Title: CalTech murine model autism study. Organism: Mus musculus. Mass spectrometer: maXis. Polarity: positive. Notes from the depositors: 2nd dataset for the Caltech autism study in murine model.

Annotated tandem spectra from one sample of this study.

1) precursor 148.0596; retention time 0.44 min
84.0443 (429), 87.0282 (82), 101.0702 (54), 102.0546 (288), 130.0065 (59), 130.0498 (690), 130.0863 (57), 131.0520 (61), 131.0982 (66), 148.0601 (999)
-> Best structure, with high confidence: glutamic acid, NC(CCC(=O)O)C(=O)O (C5H9NO4, [M+H]+). Class: Carboxylic acids and derivatives.
Annotated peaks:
  m/z 84.0443 C4H6NO+
  m/z 102.0546 C4H8NO2+
  m/z 130.0498 C5H8NO3+
  m/z 148.0601 precursor
Candidates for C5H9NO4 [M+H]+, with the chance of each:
  glutamic acid, NC(CCC(=O)O)C(=O)O (91%)
  none of these (9%)

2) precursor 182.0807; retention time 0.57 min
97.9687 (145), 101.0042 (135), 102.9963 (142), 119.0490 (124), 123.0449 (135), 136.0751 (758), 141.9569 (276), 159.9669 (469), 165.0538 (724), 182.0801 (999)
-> Best structure, with high confidence: Tyrosine, NC(Cc1ccc(O)cc1)C(=O)O (C9H11NO3, [M+H]+). Class: Carboxylic acids and derivatives.
Annotated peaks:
  m/z 119.0490 C8H7O+
  m/z 136.0751 C8H10NO+ tyrosine immonium
  m/z 165.0538 C9H9O3+
  m/z 182.0801 precursor
Candidates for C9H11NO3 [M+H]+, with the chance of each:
  Tyrosine, NC(Cc1ccc(O)cc1)C(=O)O (90%)
  none of these (10%)

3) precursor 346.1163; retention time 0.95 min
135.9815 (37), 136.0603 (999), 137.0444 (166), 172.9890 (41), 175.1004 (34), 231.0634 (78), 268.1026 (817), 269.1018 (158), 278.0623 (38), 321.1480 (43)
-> Unassigned.

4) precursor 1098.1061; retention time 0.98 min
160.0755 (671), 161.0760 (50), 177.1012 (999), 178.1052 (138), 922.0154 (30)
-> Not annotated.

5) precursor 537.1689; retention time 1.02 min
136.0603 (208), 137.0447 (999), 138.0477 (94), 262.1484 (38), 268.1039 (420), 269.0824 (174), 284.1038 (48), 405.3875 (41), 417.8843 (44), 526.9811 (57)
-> Ion formula C20H25N8O10+; adduct and structure open. Class: Purine nucleosides.
Annotated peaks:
  m/z 268.1039 C10H14N5O4+
Candidates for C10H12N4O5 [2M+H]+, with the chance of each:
  Inosine, O=c1nc[nH]c2c1ncn2C1OC(CO)C(O)C1O (30%)
  none of these (70%)

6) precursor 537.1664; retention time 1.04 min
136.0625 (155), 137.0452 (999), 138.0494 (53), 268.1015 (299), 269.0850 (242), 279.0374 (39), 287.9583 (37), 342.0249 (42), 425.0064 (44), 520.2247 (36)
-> Ion formula C20H25N8O10+; adduct and structure open. Class: Purine nucleosides.
Annotated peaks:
  m/z 136.0625 C7H8N2O+•
  m/z 137.0452 C5H5N4O+
  m/z 269.0850 C9H17O9+
Candidates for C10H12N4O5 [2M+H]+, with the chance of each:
  Inosine, O=c1nc[nH]c2c1ncn2C1OC(CO)C(O)C1O (30%)
  none of these (70%)

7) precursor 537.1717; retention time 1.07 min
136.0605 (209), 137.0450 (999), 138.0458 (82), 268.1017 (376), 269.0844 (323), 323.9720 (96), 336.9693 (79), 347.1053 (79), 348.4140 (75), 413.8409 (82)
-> Ion formula C20H25N8O10+; adduct and structure open. Class: Purine nucleosides.
Annotated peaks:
  m/z 137.0450 C5H5N4O+
Candidates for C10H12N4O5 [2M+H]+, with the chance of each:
  Inosine, O=c1nc[nH]c2c1ncn2C1OC(CO)C(O)C1O (30%)
  none of these (70%)

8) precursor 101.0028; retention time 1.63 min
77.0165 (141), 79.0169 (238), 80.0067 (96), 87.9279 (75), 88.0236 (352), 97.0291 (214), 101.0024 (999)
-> Unknown.

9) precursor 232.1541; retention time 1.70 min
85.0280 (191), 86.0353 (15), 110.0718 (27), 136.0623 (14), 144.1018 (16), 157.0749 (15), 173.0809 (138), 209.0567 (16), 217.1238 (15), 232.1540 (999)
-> [M+H]+ of CAR 4:0, C11H21NO4 (rule-based lipid annotation). The spectrum gives chain length, not branching or attachment site.
Annotated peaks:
  m/z 85.0280 C4H5O2+
  m/z 144.1018 C7H14NO2+
  m/z 173.0809 C8H13O4+
  m/z 232.1540 precursor

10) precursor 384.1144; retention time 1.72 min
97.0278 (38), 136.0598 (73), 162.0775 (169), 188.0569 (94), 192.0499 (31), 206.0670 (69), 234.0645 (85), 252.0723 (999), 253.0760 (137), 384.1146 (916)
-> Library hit: S-N6-succinyladenosine; C14H17N5O8; [M+H]+; O=C(O)CC(Nc1ncnc2c1ncn2C1OC(CO)C(O)C1O)C(=O)O. (Nucleosides, nucleotides, and analogues > Purine nucleosides).
Annotated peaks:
  m/z 136.0598 C4H10NO4+
  m/z 162.0775 C7H8N5+
  m/z 206.0670 C8H8N5O2+
  m/z 252.0723 C9H10N5O4+
  m/z 384.1146 precursor

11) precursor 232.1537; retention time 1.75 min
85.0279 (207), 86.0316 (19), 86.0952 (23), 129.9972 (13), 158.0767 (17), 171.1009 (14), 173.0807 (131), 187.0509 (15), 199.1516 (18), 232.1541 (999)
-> Ion formula C11H22NO4+; adduct and structure open.
Annotated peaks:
  m/z 85.0279 C4H5O2+
  m/z 86.0952 C5H12N+
  m/z 171.1009 C9H15O3+
  m/z 173.0807 C8H13O4+
  m/z 232.1541 precursor

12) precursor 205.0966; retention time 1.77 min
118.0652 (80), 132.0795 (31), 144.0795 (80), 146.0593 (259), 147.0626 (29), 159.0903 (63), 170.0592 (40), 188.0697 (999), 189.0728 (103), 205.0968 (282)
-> Putatively Tryptophan (C11H12N2O2, [M+H]+): NC(Cc1c[nH]c2ccccc12)C(=O)O The isomer O=C(O)CNCc1c[nH]c2ccccc12 fits about as well. (Organoheterocyclic compounds / Indoles and derivatives).
Annotated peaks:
  m/z 118.0652 C8H8N+
  m/z 132.0795 C9H10N+
  m/z 144.0795 C10H10N+
  m/z 146.0593 C9H8NO+
  m/z 159.0903 C10H11N2+
  m/z 170.0592 C11H8NO+
  m/z 188.0697 C11H10NO2+
  m/z 205.0968 precursor

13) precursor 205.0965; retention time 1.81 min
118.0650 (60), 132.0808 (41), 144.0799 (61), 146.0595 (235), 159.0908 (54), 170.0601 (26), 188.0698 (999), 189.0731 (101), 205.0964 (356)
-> Putatively Tryptophan (C11H12N2O2, [M+H]+): NC(Cc1c[nH]c2ccccc12)C(=O)O Alternative with the same formula: O=C(O)CNCc1c[nH]c2ccccc12. Class: Indoles and derivatives.
Annotated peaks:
  m/z 118.0650 C8H8N+
  m/z 132.0808 C9H10N+
  m/z 144.0799 C10H10N+
  m/z 146.0595 C9H8NO+
  m/z 159.0908 C10H11N2+
  m/z 170.0601 C11H8NO+
  m/z 188.0698 C11H10NO2+
  m/z 205.0964 precursor

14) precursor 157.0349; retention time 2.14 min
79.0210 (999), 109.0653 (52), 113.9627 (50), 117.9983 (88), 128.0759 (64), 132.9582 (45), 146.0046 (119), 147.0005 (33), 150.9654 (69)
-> Ion formula C4H13O2S2+; adduct and structure open.
Annotated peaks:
  m/z 79.0210 C2H7OS+

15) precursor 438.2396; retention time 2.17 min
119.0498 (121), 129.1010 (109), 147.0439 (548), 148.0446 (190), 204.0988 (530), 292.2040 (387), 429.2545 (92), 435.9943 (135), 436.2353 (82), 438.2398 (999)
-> Unknown.

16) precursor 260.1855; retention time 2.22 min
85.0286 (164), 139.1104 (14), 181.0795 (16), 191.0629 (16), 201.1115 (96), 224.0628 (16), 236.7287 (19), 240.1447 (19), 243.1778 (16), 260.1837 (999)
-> Ion formula C13H26NO4+; adduct and structure open. Class: Fatty Acyls.
Annotated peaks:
  m/z 85.0286 C4H5O2+
  m/z 139.1104 C9H15O+
  m/z 201.1115 C10H17O4+
  m/z 260.1837 precursor

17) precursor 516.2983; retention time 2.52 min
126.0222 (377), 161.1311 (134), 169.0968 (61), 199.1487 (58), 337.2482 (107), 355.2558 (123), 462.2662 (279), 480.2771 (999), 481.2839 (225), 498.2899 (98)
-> Level 3: C26H45NO7S | [M+H]+ | taurohyocholic acid or isomer | CC(CCC(=O)NCCS(=O)(=O)O)C1CCC2C3C(O)C(O)C4CC(O)CCC4(C)C3CCC12C. (Lipids and lipid-like molecules > Steroids and steroid derivatives).
Annotated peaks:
  m/z 126.0222 C2H8NO3S+
  m/z 462.2662 C26H40NO4S+
  m/z 480.2771 C26H42NO5S+
  m/z 481.2839 C26H43NO5S+•

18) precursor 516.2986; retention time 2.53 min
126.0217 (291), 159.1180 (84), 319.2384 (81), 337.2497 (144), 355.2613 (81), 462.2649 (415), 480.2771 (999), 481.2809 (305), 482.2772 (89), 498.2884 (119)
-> [M+H]+ of C26H45NO7S: taurohyocholic acid, CC(CCC(=O)NCCS(=O)(=O)O)C1CCC2C3C(O)C(O)C4CC(O)CCC4(C)C3CCC12C, or an isomer much like it. Class: Steroids and steroid derivatives.
Annotated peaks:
  m/z 126.0217 C2H8NO3S+
  m/z 337.2497 C24H33O+
  m/z 355.2613 C24H35O2+
  m/z 462.2649 C26H40NO4S+
  m/z 480.2771 C26H42NO5S+
  m/z 498.2884 C26H44NO6S+
Candidates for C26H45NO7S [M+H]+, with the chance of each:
  taurohyocholic acid, CC(CCC(=O)NCCS(=O)(=O)O)C1CCC2C3C(O)C(O)C4CC(O)CCC4(C)C3CCC12C (28%)
  CC(CCC(=O)NCCS(=O)(=O)O)C1CCC2C3CC(O)C4CC(O)CCC4(C)C3CC(O)C12C (7%)
  CC(CCC(=O)NCCS(=O)(=O)O)C1CCC2C3(O)CCC4CC(O)CCC4(C)C3CC(O)C12C (5%)
  none of these (60%)

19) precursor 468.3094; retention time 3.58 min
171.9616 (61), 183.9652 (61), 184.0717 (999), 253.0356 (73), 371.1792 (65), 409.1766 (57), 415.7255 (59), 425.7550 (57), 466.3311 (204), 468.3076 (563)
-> Lipid: LPC 14:0 (C22H46NO7P, [M+H]+). The spectrum gives chain length, not branching or attachment site.
Annotated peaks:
  m/z 184.0717 C5H15NO4P+
  m/z 468.3076 precursor

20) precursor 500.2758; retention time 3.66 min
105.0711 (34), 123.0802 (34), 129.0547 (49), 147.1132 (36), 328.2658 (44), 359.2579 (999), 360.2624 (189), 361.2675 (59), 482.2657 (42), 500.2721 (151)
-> lysophosphatidylethanolamine; LPE 20:5; C25H42NO7P; [M+H]+.
Annotated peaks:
  m/z 129.0547 C6H9O3+
  m/z 359.2579 C23H35O3+
  m/z 482.2657 C25H41NO6P+
  m/z 500.2721 precursor

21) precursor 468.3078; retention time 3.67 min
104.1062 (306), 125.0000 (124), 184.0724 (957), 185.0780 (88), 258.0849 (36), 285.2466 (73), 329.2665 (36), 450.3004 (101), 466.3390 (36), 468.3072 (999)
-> Level 3: LPC 14:0 | C22H46NO7P | [M+H]+.
Annotated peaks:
  m/z 104.1062 C5H14NO+
  m/z 125.0000 C2H6O4P+
  m/z 184.0724 C5H15NO4P+
  m/z 468.3072 precursor

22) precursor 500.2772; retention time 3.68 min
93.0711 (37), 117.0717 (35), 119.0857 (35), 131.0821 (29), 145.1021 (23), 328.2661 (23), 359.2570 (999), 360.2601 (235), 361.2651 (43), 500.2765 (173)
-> lysophosphatidylethanolamine; LPE 20:5; C25H42NO7P; [M+H]+. The chain is known only by its carbons and double bonds.
Annotated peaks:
  m/z 359.2570 C23H35O3+
  m/z 500.2765 precursor

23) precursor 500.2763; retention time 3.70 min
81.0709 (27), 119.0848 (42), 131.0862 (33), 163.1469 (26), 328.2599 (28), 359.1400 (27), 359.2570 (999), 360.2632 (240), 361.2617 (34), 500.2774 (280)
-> Level 3: LPE 20:5 | C25H42NO7P | [M+H]+. Double-bond position and branching are not determined.
Annotated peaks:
  m/z 119.0848 C9H11+
  m/z 359.2570 C23H35O3+
  m/z 500.2774 precursor

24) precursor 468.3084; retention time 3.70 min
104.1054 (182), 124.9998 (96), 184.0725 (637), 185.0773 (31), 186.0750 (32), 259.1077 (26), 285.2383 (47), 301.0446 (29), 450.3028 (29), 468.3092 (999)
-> Lipid: LPC 14:0 (C22H46NO7P, [M+H]+). The spectrum gives chain length, not branching or attachment site.
Annotated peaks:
  m/z 124.9998 C2H6O4P+
  m/z 184.0725 C5H15NO4P+
  m/z 468.3092 precursor

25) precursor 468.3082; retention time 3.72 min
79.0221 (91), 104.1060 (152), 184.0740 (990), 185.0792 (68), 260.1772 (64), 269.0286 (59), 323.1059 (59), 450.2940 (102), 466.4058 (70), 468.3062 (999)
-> Lipid: LPC 14:0 (C22H46NO7P, [M+H]+).
Annotated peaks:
  m/z 104.1060 C5H14NO+
  m/z 184.0740 C12H10NO+
  m/z 450.2940 C22H45NO6P+
  m/z 468.3062 precursor

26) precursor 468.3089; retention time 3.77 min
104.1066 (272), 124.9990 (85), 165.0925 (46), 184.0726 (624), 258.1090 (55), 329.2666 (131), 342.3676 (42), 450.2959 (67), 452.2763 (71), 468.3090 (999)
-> Fragments are those of a lysophosphatidylcholine. Mass fits LPC 14:0, C22H46NO7P, as [M+H]+. Branching and the place of the chain on the backbone are not determined.
Annotated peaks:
  m/z 104.1066 C5H14NO+
  m/z 124.9990 C2H6O4P+
  m/z 184.0726 C5H15NO4P+
  m/z 258.1090 C8H21NO6P+
  m/z 329.2666 C19H37O4+
  m/z 450.2959 C22H45NO6P+
  m/z 452.2763 C21H43NO7P+
  m/z 468.3090 precursor

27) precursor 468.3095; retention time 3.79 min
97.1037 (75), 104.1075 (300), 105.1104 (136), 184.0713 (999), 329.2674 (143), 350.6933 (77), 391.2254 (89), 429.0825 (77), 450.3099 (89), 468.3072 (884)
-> [M+H]+ of LPC 14:0, C22H46NO7P (rule-based lipid annotation).
Annotated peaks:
  m/z 104.1075 C5H14NO+
  m/z 184.0713 C9H12O4+•
  m/z 329.2674 C19H37O4+
  m/z 468.3072 precursor

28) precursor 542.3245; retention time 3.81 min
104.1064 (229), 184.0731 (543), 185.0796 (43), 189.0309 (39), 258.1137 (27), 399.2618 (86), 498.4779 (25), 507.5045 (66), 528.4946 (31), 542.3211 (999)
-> Fragments are those of a lysophosphatidylcholine. Mass fits LPC 20:5, C28H48NO7P, as [M+H]+. The chain is known only by its carbons and double bonds.
Annotated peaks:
  m/z 104.1064 C5H14NO+
  m/z 184.0731 C5H15NO4P+
  m/z 185.0796 C9H13O4+
  m/z 189.0309 C7H10O4P+
  m/z 542.3211 precursor

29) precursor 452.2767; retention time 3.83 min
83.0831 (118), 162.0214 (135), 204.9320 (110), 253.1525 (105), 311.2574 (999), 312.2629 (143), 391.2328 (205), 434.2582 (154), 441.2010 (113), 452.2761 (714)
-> Lipid: LPE 16:1 (C21H42NO7P, [M+H]+).
Annotated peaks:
  m/z 311.2574 C19H35O3+
  m/z 452.2761 precursor

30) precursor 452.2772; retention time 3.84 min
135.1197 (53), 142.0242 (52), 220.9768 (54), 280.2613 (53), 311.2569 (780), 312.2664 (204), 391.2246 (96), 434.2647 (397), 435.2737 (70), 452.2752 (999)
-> LPE 16:1, C21H42NO7P, [M+H]+; lysophosphatidylethanolamine by its class-specific fragments. The chain is known only by its carbons and double bonds.
Annotated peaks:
  m/z 280.2613 C18H34NO+
  m/z 311.2569 C19H35O3+
  m/z 391.2246 C19H36O6P+
  m/z 434.2647 C21H41NO6P+
  m/z 452.2752 precursor

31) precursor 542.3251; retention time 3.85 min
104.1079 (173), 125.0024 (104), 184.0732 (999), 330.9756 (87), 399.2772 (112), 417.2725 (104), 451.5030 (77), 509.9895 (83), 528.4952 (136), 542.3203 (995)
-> LPC 20:5, C28H48NO7P, [M+H]+; lysophosphatidylcholine by its class-specific fragments.
Annotated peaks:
  m/z 184.0732 C5H15NO4P+
  m/z 399.2772 C25H37NO3+•
  m/z 542.3203 precursor

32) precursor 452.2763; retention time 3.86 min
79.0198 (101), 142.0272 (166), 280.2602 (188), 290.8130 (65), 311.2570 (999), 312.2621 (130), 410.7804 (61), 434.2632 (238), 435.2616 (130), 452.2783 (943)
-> Level 3: LPE 16:1 | C21H42NO7P | [M+H]+.
Annotated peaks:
  m/z 311.2570 C19H35O3+
  m/z 434.2632 C21H41NO6P+
  m/z 452.2783 precursor

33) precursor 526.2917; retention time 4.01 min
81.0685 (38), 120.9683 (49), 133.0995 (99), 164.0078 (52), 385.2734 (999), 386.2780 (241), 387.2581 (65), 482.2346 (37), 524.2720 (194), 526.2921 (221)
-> lysophosphatidylethanolamine; LPE 22:6; C27H44NO7P; [M+H]+.
Annotated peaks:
  m/z 120.9683 C2H2O4P+
  m/z 385.2734 C25H37O3+
  m/z 526.2921 precursor

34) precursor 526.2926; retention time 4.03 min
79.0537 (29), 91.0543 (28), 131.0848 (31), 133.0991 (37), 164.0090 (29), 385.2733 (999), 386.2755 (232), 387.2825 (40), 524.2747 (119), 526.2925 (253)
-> Level 3: LPE 22:6 | C27H44NO7P | [M+H]+. Double-bond position and branching are not determined.
Annotated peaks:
  m/z 385.2733 C25H37O3+
  m/z 526.2925 precursor

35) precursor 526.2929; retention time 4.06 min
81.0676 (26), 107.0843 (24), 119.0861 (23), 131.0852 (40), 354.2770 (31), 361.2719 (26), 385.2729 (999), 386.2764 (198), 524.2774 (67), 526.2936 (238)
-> Level 3: LPE 22:6 | C27H44NO7P | [M+H]+.
Annotated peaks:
  m/z 385.2729 C25H37O3+
  m/z 526.2936 precursor

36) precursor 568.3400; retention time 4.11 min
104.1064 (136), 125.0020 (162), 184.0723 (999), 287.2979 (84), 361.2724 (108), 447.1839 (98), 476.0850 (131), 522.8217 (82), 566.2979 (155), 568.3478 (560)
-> Level 3: LPC 22:6 | C30H50NO7P | [M+H]+.
Annotated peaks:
  m/z 104.1064 C5H14NO+
  m/z 184.0723 C5H15NO4P+
  m/z 361.2724 C23H37O3+

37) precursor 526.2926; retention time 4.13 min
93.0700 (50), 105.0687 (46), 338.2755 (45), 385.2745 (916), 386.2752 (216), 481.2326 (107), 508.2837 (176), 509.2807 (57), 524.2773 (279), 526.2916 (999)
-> LPE 22:6, C27H44NO7P, [M+H]+; lysophosphatidylethanolamine by its class-specific fragments.
Annotated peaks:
  m/z 93.0700 C7H9+
  m/z 105.0687 C8H9+
  m/z 481.2326 C25H38O7P+
  m/z 526.2916 precursor

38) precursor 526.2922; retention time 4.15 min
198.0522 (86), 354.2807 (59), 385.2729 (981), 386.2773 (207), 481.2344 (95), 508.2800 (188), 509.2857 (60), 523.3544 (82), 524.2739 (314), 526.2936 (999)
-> Lipid: LPE 22:6 (C27H44NO7P, [M+H]+). Double-bond position and branching are not determined.
Annotated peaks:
  m/z 198.0522 C5H13NO5P+
  m/z 385.2729 C25H37O3+
  m/z 481.2344 C25H38O7P+
  m/z 508.2800 C27H43NO6P+
  m/z 526.2936 precursor
